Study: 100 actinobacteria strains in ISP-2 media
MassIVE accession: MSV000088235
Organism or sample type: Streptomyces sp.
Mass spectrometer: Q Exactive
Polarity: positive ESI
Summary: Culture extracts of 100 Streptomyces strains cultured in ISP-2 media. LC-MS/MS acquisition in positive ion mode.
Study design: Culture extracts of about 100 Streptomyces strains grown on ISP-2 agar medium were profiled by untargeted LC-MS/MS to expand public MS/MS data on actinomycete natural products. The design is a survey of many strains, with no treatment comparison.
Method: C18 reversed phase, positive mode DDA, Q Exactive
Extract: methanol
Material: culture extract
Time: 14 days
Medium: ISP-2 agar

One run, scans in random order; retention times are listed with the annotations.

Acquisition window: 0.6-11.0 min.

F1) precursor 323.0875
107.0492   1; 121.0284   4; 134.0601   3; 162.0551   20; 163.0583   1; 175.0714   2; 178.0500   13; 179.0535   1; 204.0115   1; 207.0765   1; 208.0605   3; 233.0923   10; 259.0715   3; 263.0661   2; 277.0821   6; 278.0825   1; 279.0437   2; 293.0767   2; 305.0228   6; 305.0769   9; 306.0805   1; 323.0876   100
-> Best ion formula, uncertain: C14H15N2O7+. Likely class: Carboxylic acids and derivatives. RT 192 s.
Assigned peaks: m/z 107.0492 C7H7O+; m/z 121.0284 C7H5O2+; m/z 134.0601 C8H8NO+; m/z 162.0551 C9H8NO2+; m/z 175.0714 C6H11N2O4+; m/z 178.0500 C9H8NO3+; m/z 207.0765 C10H11N2O3+; m/z 208.0605 C10H10NO4+; m/z 233.0923 C12H13N2O3+ (loss of C2H2O4); m/z 259.0715 C13H11N2O4+ (loss of CH2O2 + H2O); m/z 263.0661 C12H11N2O5+ (loss of C2H4O2); m/z 277.0821 C13H13N2O5+ (loss of CH2O2); m/z 293.0767 C13H13N2O6+ (loss of CH2O); m/z 305.0769 C14H13N2O6+ (loss of H2O); m/z 323.0876 C14H15N2O7+ (precursor)

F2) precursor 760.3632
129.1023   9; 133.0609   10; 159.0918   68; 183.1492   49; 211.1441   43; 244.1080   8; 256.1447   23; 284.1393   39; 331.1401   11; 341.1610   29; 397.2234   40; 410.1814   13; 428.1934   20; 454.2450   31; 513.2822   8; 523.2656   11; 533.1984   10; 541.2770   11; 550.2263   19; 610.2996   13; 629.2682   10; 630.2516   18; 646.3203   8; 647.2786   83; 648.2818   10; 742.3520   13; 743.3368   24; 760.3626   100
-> Likely formula C34H49N9O11 ([M+H]+, ion C34H50N9O11+). RT 162 s.
Assigned peaks: m/z 129.1023 C6H13N2O+; m/z 133.0609 C4H9N2O3+; m/z 159.0918 C10H11N2+; m/z 183.1492 C10H19N2O+; m/z 211.1441 C11H19N2O2+; m/z 244.1080 C13H14N3O2+; m/z 256.1447 C15H18N3O+; m/z 284.1393 C16H18N3O2+; m/z 533.1984 C23H29N6O9+; m/z 630.2516 C28H36N7O10+; m/z 646.3203 C30H44N7O9+; m/z 647.2786 C28H39N8O10+; m/z 742.3520 C34H48N9O10+ (loss of H2O); m/z 743.3368 C34H47N8O11+ (loss of NH3); m/z 760.3626 C34H50N9O11+ (precursor)

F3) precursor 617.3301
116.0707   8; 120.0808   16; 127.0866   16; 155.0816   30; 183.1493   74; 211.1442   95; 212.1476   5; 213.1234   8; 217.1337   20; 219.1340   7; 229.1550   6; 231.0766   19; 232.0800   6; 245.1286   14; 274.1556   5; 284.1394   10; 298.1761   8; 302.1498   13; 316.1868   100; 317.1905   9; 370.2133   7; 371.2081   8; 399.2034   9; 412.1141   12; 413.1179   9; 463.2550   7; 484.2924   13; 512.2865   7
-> Likely formula C30H44N6O8 ([M+H]+, ion C30H45N6O8+). RT 183 s.
Structure candidates for C30H44N6O8 [M+H]+, most likely first: CC(C)CC(NC(=O)C1CCCN1C(=O)C(Cc1ccccc1)NC(=O)C1CCCN1C(=O)CN)C(=O)NC(CO)C(=O)O (in silico) (8%); CCC(C)C(NC(=O)C1CCCN1C(=O)C(Cc1ccccc1)NC(=O)C1CCCN1C(=O)CN)C(=O)NC(CO)C(=O)O (in silico) (8%); none of these (84%)
Assigned peaks: m/z 116.0707 C5H10NO2+; m/z 120.0808 C8H10N+; m/z 127.0866 C6H11N2O+; m/z 155.0816 C7H11N2O2+; m/z 183.1493 C10H19N2O+; m/z 211.1442 C11H19N2O2+; m/z 213.1234 C10H17N2O3+; m/z 217.1337 C13H17N2O+; m/z 219.1340 C9H19N2O4+; m/z 229.1550 C11H21N2O3+; m/z 231.0766 C12H11N2O3+; m/z 245.1286 C14H17N2O2+; m/z 274.1556 C15H20N3O2+; m/z 284.1394 C16H18N3O2+; m/z 298.1761 C14H24N3O4+; m/z 302.1498 C16H20N3O3+; m/z 316.1868 C14H26N3O5+; m/z 370.2133 C21H28N3O3+; m/z 412.1141 C22H20O8+•; m/z 463.2550 C23H35N4O6+; m/z 512.2865 C27H38N5O5+

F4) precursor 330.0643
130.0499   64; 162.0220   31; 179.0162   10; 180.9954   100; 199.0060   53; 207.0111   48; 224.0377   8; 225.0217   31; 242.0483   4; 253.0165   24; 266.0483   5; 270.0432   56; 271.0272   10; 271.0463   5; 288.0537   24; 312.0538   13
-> Likely formula C13H15NO7S ([M+H]+, ion C13H16NO7S+). Likely class: Carboxylic acids and derivatives. RT 95 s.
Assigned peaks: m/z 130.0499 C5H8NO3+; m/z 162.0220 C5H8NO3S+; m/z 179.0162 C9H7O2S+; m/z 180.9954 C8H5O3S+; m/z 199.0060 C8H7O4S+; m/z 207.0111 C10H7O3S+; m/z 224.0377 C10H10NO3S+; m/z 225.0217 C10H9O4S+; m/z 242.0483 C10H12NO4S+ (loss of C3H4O3); m/z 253.0165 C11H9O5S+ (loss of C2H7NO2); m/z 266.0483 C12H12NO4S+ (loss of CH2O2 + H2O); m/z 270.0432 C11H12NO5S+ (loss of C2H4O2); m/z 271.0272 C11H11O6S+ (loss of C2H5NO); m/z 288.0537 C11H14NO6S+ (loss of C2H2O); m/z 312.0538 C13H14NO6S+ (loss of H2O)

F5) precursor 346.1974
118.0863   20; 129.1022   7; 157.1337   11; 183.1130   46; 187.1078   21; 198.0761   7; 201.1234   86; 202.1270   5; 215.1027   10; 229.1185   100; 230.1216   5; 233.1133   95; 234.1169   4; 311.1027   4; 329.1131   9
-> Likely formula C15H27N3O6 ([M+H]+, ion C15H28N3O6+). RT 116 s.
Assigned peaks: m/z 118.0863 C5H12NO2+; m/z 129.1022 C6H13N2O+; m/z 157.1337 C8H17N2O+; m/z 183.1130 C9H15N2O2+; m/z 187.1078 C8H15N2O3+; m/z 198.0761 C9H12NO4+; m/z 201.1234 C9H17N2O3+; m/z 215.1027 C9H15N2O4+; m/z 229.1185 C10H17N2O4+; m/z 233.1133 C9H17N2O5+

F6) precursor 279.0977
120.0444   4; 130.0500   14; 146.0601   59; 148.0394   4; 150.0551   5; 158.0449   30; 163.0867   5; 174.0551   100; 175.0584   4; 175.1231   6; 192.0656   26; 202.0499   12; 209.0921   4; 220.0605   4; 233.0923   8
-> Likely formula C13H14N2O5 ([M+H]+, ion C13H15N2O5+). RT 135 s.
Structure candidates for C13H14N2O5 [M+H]+, most likely first: 2-acetamido-4-(2-formamidophenyl)-4-oxobutanoic acid, CC(=O)NC(CC(=O)c1ccccc1NC=O)C(=O)O (in silico) (15%); CC(=O)C(=O)NC(CC(=O)c1ccccc1N)C(=O)O (5%); none of these (80%)
Assigned peaks: m/z 120.0444 C7H6NO+; m/z 130.0500 C5H8NO3+; m/z 146.0601 C9H8NO+; m/z 148.0394 C8H6NO2+; m/z 150.0551 C8H8NO2+; m/z 158.0449 C6H8NO4+; m/z 163.0867 C9H11N2O+; m/z 174.0551 C10H8NO2+; m/z 192.0656 C10H10NO3+ (loss of C3H5NO2); m/z 202.0499 C11H8NO3+ (loss of C2H7NO2); m/z 209.0921 C10H13N2O3+ (loss of C3H2O2); m/z 220.0605 C11H10NO4+ (loss of C2H5NO); m/z 233.0923 C12H13N2O3+ (loss of CH2O2)

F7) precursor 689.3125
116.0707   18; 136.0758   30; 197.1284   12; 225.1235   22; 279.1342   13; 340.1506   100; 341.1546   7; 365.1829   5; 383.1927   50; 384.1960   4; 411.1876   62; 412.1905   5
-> Likely formula C32H44N6O11 ([M+H]+, ion C32H45N6O11+). RT 188 s.
Assigned peaks: m/z 116.0707 C5H10NO2+; m/z 136.0758 C8H10NO+; m/z 197.1284 C10H17N2O2+; m/z 225.1235 C11H17N2O3+; m/z 340.1506 C15H22N3O6+; m/z 365.1829 C17H25N4O5+

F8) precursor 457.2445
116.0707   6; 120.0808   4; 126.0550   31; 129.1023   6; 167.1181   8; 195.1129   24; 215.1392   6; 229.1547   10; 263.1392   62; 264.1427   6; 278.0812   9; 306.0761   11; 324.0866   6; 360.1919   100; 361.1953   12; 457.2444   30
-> Likely formula C24H32N4O5 ([M+H]+, ion C24H33N4O5+). Likely class: Polypeptides. RT 152 s.
Structure candidates for C24H32N4O5 [M+H]+, most likely first: O=C(O)C(Cc1ccccc1)NC(=O)C1CCCN1C(=O)C1CCCN1C(=O)C1CCCN1 (in silico) (21%); none of these (79%)
Assigned peaks: m/z 116.0707 C5H10NO2+; m/z 120.0808 C8H10N+; m/z 126.0550 C6H8NO2+; m/z 129.1023 C6H13N2O+; m/z 167.1181 C9H15N2O+; m/z 195.1129 C10H15N2O2+; m/z 215.1392 C10H19N2O3+; m/z 229.1547 C11H21N2O3+; m/z 263.1392 C14H19N2O3+; m/z 360.1919 C19H26N3O4+ (loss of C5H7NO); m/z 457.2444 C24H33N4O5+ (precursor)

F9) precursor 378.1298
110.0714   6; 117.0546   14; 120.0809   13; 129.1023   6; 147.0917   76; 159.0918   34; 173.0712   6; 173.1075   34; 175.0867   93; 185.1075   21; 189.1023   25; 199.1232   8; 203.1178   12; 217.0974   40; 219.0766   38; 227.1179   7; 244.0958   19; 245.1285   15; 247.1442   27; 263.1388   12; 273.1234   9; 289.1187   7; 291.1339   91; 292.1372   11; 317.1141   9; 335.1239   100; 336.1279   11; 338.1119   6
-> Composition C17H20N3O7+; not identified further. This ion alone may not settle the call. RT 164 s.
Assigned peaks: m/z 110.0714 C5H8N3+; m/z 117.0546 C5H9O3+; m/z 120.0809 C8H10N+; m/z 129.1023 C6H13N2O+; m/z 147.0917 C9H11N2+; m/z 159.0918 C10H11N2+; m/z 173.0712 C10H9N2O+; m/z 173.1075 C11H13N2+; m/z 175.0867 C10H11N2O+; m/z 185.1075 C12H13N2+; m/z 189.1023 C11H13N2O+; m/z 199.1232 C13H15N2+; m/z 203.1178 C12H15N2O+; m/z 217.0974 C12H13N2O2+; m/z 219.0766 C11H11N2O3+; m/z 227.1179 C14H15N2O+; m/z 244.0958 C14H14NO3+; m/z 245.1285 C14H17N2O2+; m/z 247.1442 C14H19N2O2+; m/z 263.1388 C14H19N2O3+; m/z 273.1234 C15H17N2O3+; m/z 289.1187 C15H17N2O4+ (loss of C2H3NO3); m/z 291.1339 C15H19N2O4+ (loss of C2HNO3); m/z 317.1141 C16H17N2O5+ (loss of CH3NO2); m/z 335.1239 C16H19N2O6+ (loss of HNCO)

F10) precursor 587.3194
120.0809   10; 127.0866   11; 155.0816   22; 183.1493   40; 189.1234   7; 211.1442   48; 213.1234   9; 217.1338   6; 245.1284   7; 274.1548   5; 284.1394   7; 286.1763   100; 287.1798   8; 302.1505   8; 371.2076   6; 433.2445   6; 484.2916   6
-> Likely formula C29H42N6O7 ([M+H]+, ion C29H43N6O7+). RT 193 s.
Structure candidates for C29H42N6O7 [M+H]+, most likely first: CC(C)CC(NC(=O)C1CCCN1C(=O)C(Cc1ccccc1)NC(=O)C1CCCN1C(=O)CN)C(=O)NCC(=O)O (in silico) (13%); CCC(C)C(NC(=O)C1CCCN1C(=O)C(Cc1ccccc1)NC(=O)C1CCCN1C(=O)CN)C(=O)NCC(=O)O (in silico) (6%); none of these (81%)
Assigned peaks: m/z 120.0809 C8H10N+; m/z 127.0866 C6H11N2O+; m/z 155.0816 C7H11N2O2+; m/z 183.1493 C10H19N2O+; m/z 189.1234 C8H17N2O3+; m/z 211.1442 C11H19N2O2+; m/z 213.1234 C10H17N2O3+; m/z 217.1338 C13H17N2O+; m/z 245.1284 C14H17N2O2+; m/z 274.1548 C15H20N3O2+; m/z 284.1394 C16H18N3O2+; m/z 286.1763 C13H24N3O4+; m/z 302.1505 C16H20N3O3+; m/z 433.2445 C22H33N4O5+; m/z 484.2916 C26H38N5O4+

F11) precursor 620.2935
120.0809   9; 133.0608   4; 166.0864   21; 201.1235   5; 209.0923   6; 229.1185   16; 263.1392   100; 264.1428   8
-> Composition C29H42N5O10+; not identified further. RT 173 s.
Assigned peaks: m/z 120.0809 C8H10N+; m/z 133.0608 C4H9N2O3+; m/z 166.0864 C9H12NO2+; m/z 201.1235 C9H17N2O3+; m/z 209.0923 C10H13N2O3+; m/z 229.1185 C10H17N2O4+; m/z 263.1392 C14H19N2O3+

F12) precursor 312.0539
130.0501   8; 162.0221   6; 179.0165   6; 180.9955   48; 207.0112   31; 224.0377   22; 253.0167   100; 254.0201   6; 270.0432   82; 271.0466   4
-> Likely formula C13H13NO6S ([M+H]+, ion C13H14NO6S+). RT 102 s.
Assigned peaks: m/z 130.0501 C5H8NO3+; m/z 162.0221 C5H8NO3S+; m/z 179.0165 C9H7O2S+; m/z 180.9955 C8H5O3S+; m/z 207.0112 C10H7O3S+; m/z 224.0377 C10H10NO3S+ (loss of C3H4O3); m/z 253.0167 C11H9O5S+ (loss of C2H5NO); m/z 270.0432 C11H12NO5S+ (loss of C2H2O)

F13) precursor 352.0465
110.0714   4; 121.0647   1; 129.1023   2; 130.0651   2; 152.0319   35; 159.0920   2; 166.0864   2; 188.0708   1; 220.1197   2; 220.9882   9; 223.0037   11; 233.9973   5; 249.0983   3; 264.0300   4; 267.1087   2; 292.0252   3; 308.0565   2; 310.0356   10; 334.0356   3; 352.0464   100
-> Likely formula C13H15NO7S ([M+Na]+, ion C13H15NNaO7S+). This ion alone may not settle the call. RT 100 s.
Assigned peaks: m/z 121.0647 C8H9O+; m/z 130.0651 C9H8N+; m/z 152.0319 C5H7NNaO3+; m/z 166.0864 C9H12NO2+; m/z 220.9882 C8H6NaO4S+; m/z 223.0037 C8H8NaO4S+; m/z 264.0300 C10H11NNaO4S+ (loss of C3H4O3); m/z 292.0252 C11H11NNaO5S+ (loss of C2H4O2); m/z 308.0565 C12H15NNaO5S+ (loss of CO2); m/z 310.0356 C11H13NNaO6S+ (loss of C2H2O); m/z 334.0356 C13H13NNaO6S+ (loss of H2O); m/z 352.0464 C13H15NNaO7S+ (precursor)

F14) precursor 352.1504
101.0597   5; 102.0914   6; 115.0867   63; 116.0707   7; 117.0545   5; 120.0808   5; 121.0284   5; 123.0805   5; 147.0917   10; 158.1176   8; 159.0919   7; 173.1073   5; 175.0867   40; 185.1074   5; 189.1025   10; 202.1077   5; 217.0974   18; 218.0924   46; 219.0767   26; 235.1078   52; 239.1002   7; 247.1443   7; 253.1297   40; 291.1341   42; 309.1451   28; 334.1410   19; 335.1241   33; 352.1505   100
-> Composition C16H22N3O6+; not identified further. RT 165 s.
Assigned peaks: m/z 101.0597 C5H9O2+; m/z 102.0914 C5H12NO+; m/z 115.0867 C5H11N2O+; m/z 116.0707 C5H10NO2+; m/z 117.0545 C5H9O3+; m/z 120.0808 C8H10N+; m/z 121.0284 C7H5O2+; m/z 123.0805 C8H11O+; m/z 147.0917 C9H11N2+; m/z 158.1176 C8H16NO2+; m/z 159.0919 C10H11N2+; m/z 173.1073 C11H13N2+; m/z 175.0867 C10H11N2O+; m/z 185.1074 C12H13N2+; m/z 189.1025 C11H13N2O+; m/z 202.1077 C9H16NO4+; m/z 217.0974 C12H13N2O2+; m/z 218.0924 C11H12N3O2+; m/z 219.0767 C11H11N2O3+; m/z 235.1078 C12H15N2O3+; m/z 247.1443 C14H19N2O2+; m/z 253.1297 C13H19NO4+•; m/z 291.1341 C15H19N2O4+ (loss of CH3NO2); m/z 309.1451 C15H21N2O5+ (loss of HNCO); m/z 334.1410 C16H20N3O5+ (loss of H2O); m/z 335.1241 C16H19N2O6+ (loss of NH3); m/z 352.1505 C16H22N3O6+ (precursor)

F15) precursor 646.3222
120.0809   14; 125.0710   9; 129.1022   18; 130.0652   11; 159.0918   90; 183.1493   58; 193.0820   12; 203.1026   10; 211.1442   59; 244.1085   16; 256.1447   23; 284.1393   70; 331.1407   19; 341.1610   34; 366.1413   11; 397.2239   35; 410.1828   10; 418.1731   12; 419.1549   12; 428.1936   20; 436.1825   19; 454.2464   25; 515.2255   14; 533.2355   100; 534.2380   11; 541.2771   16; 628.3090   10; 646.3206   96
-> Likely formula C30H43N7O9 ([M+H]+, ion C30H44N7O9+). RT 167 s.
Assigned peaks: m/z 120.0809 C8H10N+; m/z 125.0710 C6H9N2O+; m/z 129.1022 C6H13N2O+; m/z 130.0652 C9H8N+; m/z 159.0918 C10H11N2+; m/z 183.1493 C10H19N2O+; m/z 193.0820 C6H13N2O5+; m/z 203.1026 C8H15N2O4+; m/z 211.1442 C11H19N2O2+; m/z 244.1085 C13H14N3O2+; m/z 256.1447 C15H18N3O+; m/z 284.1393 C16H18N3O2+; m/z 331.1407 C16H19N4O4+; m/z 366.1413 C15H20N5O6+; m/z 418.1731 C19H24N5O6+; m/z 436.1825 C19H26N5O7+; m/z 533.2355 C24H33N6O8+; m/z 541.2771 C27H37N6O6+; m/z 628.3090 C30H42N7O8+ (loss of H2O); m/z 646.3206 C30H44N7O9+ (precursor)

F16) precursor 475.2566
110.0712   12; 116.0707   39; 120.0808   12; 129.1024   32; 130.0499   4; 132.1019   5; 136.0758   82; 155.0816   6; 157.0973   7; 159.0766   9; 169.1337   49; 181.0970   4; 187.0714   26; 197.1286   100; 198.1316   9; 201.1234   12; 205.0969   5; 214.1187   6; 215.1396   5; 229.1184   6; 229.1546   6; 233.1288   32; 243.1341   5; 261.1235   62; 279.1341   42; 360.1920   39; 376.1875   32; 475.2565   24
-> Likely formula C24H34N4O6 ([M+H]+, ion C24H35N4O6+). Likely class: Polypeptides. RT 135 s.
Structure candidates for C24H34N4O6 [M+H]+, most likely first: CC(C)C(N)C(=O)N1CCCC1C(=O)NC(Cc1ccc(O)cc1)C(=O)N1CCCC1C(=O)O (in silico) (23%); none of these (77%)
Assigned peaks: m/z 110.0712 C5H8N3+; m/z 116.0707 C5H10NO2+; m/z 120.0808 C8H10N+; m/z 129.1024 C6H13N2O+; m/z 130.0499 C5H8NO3+; m/z 132.1019 C6H14NO2+; m/z 136.0758 C8H10NO+; m/z 155.0816 C7H11N2O2+; m/z 157.0973 C7H13N2O2+; m/z 159.0766 C6H11N2O3+; m/z 169.1337 C9H17N2O+; m/z 181.0970 C9H13N2O2+; m/z 187.0714 C7H11N2O4+; m/z 197.1286 C10H17N2O2+; m/z 201.1234 C9H17N2O3+; m/z 205.0969 C11H13N2O2+; m/z 214.1187 C9H16N3O3+; m/z 215.1396 C10H19N2O3+; m/z 229.1184 C10H17N2O4+; m/z 229.1546 C11H21N2O3+; m/z 233.1288 C13H17N2O2+; m/z 243.1341 C11H19N2O4+; m/z 261.1235 C14H17N2O3+; m/z 279.1341 C14H19N2O4+; m/z 360.1920 C19H26N3O4+; m/z 376.1875 C19H26N3O5+ (loss of C5H9NO); m/z 475.2565 C24H35N4O6+ (precursor)

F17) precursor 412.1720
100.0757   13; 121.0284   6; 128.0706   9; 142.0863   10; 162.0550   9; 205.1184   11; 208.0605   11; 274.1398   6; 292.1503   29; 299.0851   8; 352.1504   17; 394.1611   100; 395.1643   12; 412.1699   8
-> Likely formula C18H25N3O8 ([M+H]+, ion C18H26N3O8+). RT 124 s.
Structure candidates for C18H25N3O8 [M+H]+, most likely first: CC(=O)N(O)CCCCC(NC(=O)C(CO)NC(=O)c1ccccc1O)C(=O)O (in silico) (12%); none of these (88%)
Assigned peaks: m/z 100.0757 C5H10NO+; m/z 121.0284 C7H5O2+; m/z 128.0706 C6H10NO2+; m/z 142.0863 C7H12NO2+; m/z 162.0550 C9H8NO2+; m/z 205.1184 C8H17N2O4+; m/z 208.0605 C10H10NO4+; m/z 274.1398 C11H20N3O5+; m/z 292.1503 C11H22N3O6+; m/z 352.1504 C16H22N3O6+ (loss of C2H4O2); m/z 394.1611 C18H24N3O7+ (loss of H2O); m/z 412.1699 C18H26N3O8+ (precursor)

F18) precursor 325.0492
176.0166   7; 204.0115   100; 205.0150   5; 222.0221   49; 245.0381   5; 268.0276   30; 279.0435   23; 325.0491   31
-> Likely formula C13H12N2O6S ([M+H]+, ion C13H13N2O6S+). RT 170 s.
Assigned peaks: m/z 176.0166 C9H6NOS+; m/z 204.0115 C10H6NO2S+; m/z 222.0221 C10H8NO3S+; m/z 245.0381 C12H9N2O2S+ (loss of CH4O4); m/z 268.0276 C11H10NO5S+ (loss of C2H3NO); m/z 279.0435 C12H11N2O4S+ (loss of CH2O2); m/z 325.0491 C13H13N2O6S+ (precursor)

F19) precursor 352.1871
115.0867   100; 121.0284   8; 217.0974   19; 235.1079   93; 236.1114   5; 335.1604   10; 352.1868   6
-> Likely formula C17H25N3O5 ([M+H]+, ion C17H26N3O5+). RT 156 s.
Assigned peaks: m/z 115.0867 C5H11N2O+; m/z 121.0284 C7H5O2+; m/z 217.0974 C12H13N2O2+; m/z 235.1079 C12H15N2O3+; m/z 335.1604 C17H23N2O5+ (loss of NH3); m/z 352.1868 C17H26N3O5+ (precursor)

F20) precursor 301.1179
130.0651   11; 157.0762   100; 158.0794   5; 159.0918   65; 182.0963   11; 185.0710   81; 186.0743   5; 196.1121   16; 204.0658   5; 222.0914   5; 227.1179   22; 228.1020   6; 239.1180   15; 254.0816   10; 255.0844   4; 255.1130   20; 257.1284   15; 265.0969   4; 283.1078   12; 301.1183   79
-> Likely formula C16H16N2O4 ([M+H]+, ion C16H17N2O4+). RT 183 s.
Assigned peaks: m/z 130.0651 C9H8N+; m/z 157.0762 C10H9N2+; m/z 159.0918 C10H11N2+; m/z 182.0963 C13H12N+; m/z 185.0710 C11H9N2O+; m/z 196.1121 C14H14N+; m/z 204.0658 C11H10NO3+ (loss of C5H7NO); m/z 222.0914 C15H12NO+ (loss of CH5NO3); m/z 227.1179 C14H15N2O+ (loss of C2H2O3); m/z 228.1020 C14H14NO2+ (loss of C2H3NO2); m/z 239.1180 C15H15N2O+ (loss of CH2O3); m/z 254.0816 C15H12NO3+ (loss of CH5NO); m/z 255.1130 C15H15N2O2+ (loss of CH2O2); m/z 257.1284 C15H17N2O2+ (loss of CO2); m/z 265.0969 C16H13N2O2+ (loss of 2 H2O); m/z 283.1078 C16H15N2O3+ (loss of H2O); m/z 301.1183 C16H17N2O4+ (precursor)

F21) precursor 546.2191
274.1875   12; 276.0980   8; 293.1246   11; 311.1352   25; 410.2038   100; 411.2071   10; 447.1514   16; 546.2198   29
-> Likely formula C25H31N5O9 ([M+H]+, ion C25H32N5O9+). Likely class: Carboxylic acids and derivatives. RT 209 s.
Structure candidates for C25H31N5O9 [M+H]+, most likely first: CC(C)C(NC(=O)C(CCCNC(=N)NC(=O)c1cccc(O)c1O)NC(=O)c1cccc(O)c1O)C(=O)O (in silico) (16%); none of these (84%)
Assigned peaks: m/z 274.1875 C11H24N5O3+; m/z 276.0980 C13H14N3O4+; m/z 410.2038 C18H28N5O6+; m/z 447.1514 C20H23N4O8+ (loss of C5H9NO); m/z 546.2198 C25H32N5O9+ (precursor)
